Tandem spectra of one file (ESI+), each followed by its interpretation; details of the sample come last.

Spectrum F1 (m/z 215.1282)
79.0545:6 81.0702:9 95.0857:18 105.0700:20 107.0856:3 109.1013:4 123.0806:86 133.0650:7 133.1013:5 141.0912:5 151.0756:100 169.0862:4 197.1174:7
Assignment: Composition C11H19O4+; not identified further. Class: Fatty Acyls. Possibly formed in the source. tR 3.6 min.
Fragment ions: m/z 79.0545 C6H7+; m/z 81.0702 C6H9+; m/z 95.0857 C7H11+; m/z 105.0700 C8H9+; m/z 123.0806 C8H11O+; m/z 133.0650 C9H9O+; m/z 133.1013 C10H13+; m/z 141.0912 C8H13O2+; m/z 151.0756 C9H11O2+; m/z 197.1174 C11H17O3+

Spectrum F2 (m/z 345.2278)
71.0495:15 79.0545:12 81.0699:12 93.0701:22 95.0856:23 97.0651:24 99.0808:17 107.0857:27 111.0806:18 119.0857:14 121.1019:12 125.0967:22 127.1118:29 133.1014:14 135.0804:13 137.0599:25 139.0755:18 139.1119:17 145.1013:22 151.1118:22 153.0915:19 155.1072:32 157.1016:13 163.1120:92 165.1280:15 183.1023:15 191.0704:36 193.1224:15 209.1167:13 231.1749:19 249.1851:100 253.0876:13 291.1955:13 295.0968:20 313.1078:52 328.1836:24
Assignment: Composition C18H33O6+; not identified further. tR 3.6 min.
Fragment ions: m/z 71.0495 C4H7O+; m/z 79.0545 C6H7+; m/z 81.0699 C6H9+; m/z 93.0701 C7H9+; m/z 95.0856 C7H11+; m/z 97.0651 C6H9O+; m/z 99.0808 C6H11O+; m/z 107.0857 C8H11+; m/z 111.0806 C7H11O+; m/z 119.0857 C9H11+; m/z 121.1019 C9H13+; m/z 125.0967 C8H13O+; m/z 127.1118 C8H15O+; m/z 133.1014 C10H13+; m/z 135.0804 C9H11O+; m/z 137.0599 C8H9O2+; m/z 139.0755 C8H11O2+; m/z 139.1119 C9H15O+; m/z 145.1013 C11H13+; m/z 151.1118 C10H15O+; m/z 153.0915 C9H13O2+; m/z 155.1072 C9H15O2+; m/z 157.1016 C12H13+; m/z 163.1120 C11H15O+; m/z 165.1280 C11H17O+; m/z 183.1023 C10H15O3+; m/z 231.1749 C16H23O+; m/z 249.1851 C16H25O2+; m/z 291.1955 C18H27O3+

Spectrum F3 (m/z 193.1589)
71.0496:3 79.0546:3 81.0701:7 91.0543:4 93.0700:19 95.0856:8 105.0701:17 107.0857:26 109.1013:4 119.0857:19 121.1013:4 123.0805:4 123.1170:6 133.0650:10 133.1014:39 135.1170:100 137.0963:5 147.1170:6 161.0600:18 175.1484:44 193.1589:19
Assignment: Composition C13H21O+; not identified further. tR 3.6 min.
Fragment ions: m/z 81.0701 C6H9+; m/z 93.0700 C7H9+; m/z 95.0856 C7H11+; m/z 105.0701 C8H9+; m/z 107.0857 C8H11+; m/z 119.0857 C9H11+; m/z 123.1170 C9H15+; m/z 133.1014 C10H13+; m/z 135.1170 C10H15+; m/z 137.0963 C9H13O+; m/z 147.1170 C11H15+; m/z 175.1484 C13H19+; m/z 193.1589 C13H21O+ precursor

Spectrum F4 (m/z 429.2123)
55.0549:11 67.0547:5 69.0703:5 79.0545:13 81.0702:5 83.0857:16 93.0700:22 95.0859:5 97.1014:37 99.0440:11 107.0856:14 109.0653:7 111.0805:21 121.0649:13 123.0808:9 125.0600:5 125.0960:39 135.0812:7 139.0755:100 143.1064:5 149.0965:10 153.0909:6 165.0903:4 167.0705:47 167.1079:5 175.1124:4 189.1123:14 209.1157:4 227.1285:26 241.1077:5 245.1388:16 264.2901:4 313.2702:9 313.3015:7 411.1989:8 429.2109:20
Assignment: Composition C21H33O9+; not identified further. tR 3.6 min.
Fragment ions: m/z 55.0549 C4H7+; m/z 67.0547 C5H7+; m/z 69.0703 C5H9+; m/z 79.0545 C6H7+; m/z 81.0702 C6H9+; m/z 83.0857 C6H11+; m/z 93.0700 C7H9+; m/z 95.0859 C7H11+; m/z 97.1014 C7H13+; m/z 99.0440 C5H7O2+; m/z 107.0856 C8H11+; m/z 109.0653 C7H9O+; m/z 111.0805 C7H11O+; m/z 121.0649 C8H9O+; m/z 123.0808 C8H11O+; m/z 125.0600 C7H9O2+; m/z 125.0960 C8H13O+; m/z 135.0812 C9H11O+; m/z 139.0755 C8H11O2+; m/z 143.1064 C8H15O2+; m/z 149.0965 C10H13O+; m/z 153.0909 C9H13O2+; m/z 165.0903 C10H13O2+; m/z 167.0705 C9H11O3+; m/z 175.1124 C12H15O+; m/z 189.1123 C9H17O4+; m/z 227.1285 C12H19O4+; m/z 241.1077 C12H17O5+; m/z 245.1388 C12H21O5+; m/z 429.2109 C21H33O9+ precursor

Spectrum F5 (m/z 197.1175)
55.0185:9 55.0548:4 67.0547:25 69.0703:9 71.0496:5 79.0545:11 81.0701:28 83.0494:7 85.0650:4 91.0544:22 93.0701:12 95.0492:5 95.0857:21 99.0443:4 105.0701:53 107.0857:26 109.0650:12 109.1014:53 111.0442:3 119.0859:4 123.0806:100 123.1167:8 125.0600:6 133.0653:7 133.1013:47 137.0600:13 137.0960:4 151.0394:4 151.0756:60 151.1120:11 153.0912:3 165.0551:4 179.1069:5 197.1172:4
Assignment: Composition C11H17O3+; not identified further. tR 3.6 min.
Fragment ions: m/z 55.0185 C3H3O+; m/z 55.0548 C4H7+; m/z 67.0547 C5H7+; m/z 69.0703 C5H9+; m/z 71.0496 C4H7O+; m/z 79.0545 C6H7+; m/z 81.0701 C6H9+; m/z 83.0494 C5H7O+; m/z 85.0650 C5H9O+; m/z 91.0544 C7H7+; m/z 93.0701 C7H9+; m/z 95.0492 C6H7O+; m/z 95.0857 C7H11+; m/z 105.0701 C8H9+; m/z 107.0857 C8H11+; m/z 109.0650 C7H9O+; m/z 109.1014 C8H13+; m/z 119.0859 C9H11+; m/z 123.0806 C8H11O+; m/z 123.1167 C9H15+; m/z 125.0600 C7H9O2+; m/z 133.0653 C9H9O+; m/z 133.1013 C10H13+; m/z 137.0600 C8H9O2+; m/z 151.0756 C9H11O2+; m/z 151.1120 C10H15O+; m/z 179.1069 C11H15O2+; m/z 197.1172 C11H17O3+ precursor

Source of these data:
Organism: Homo sapiens
Instrument: Q Exactive
Material: skin swab
Dataset: Pharm vs Control Skin study
Accession: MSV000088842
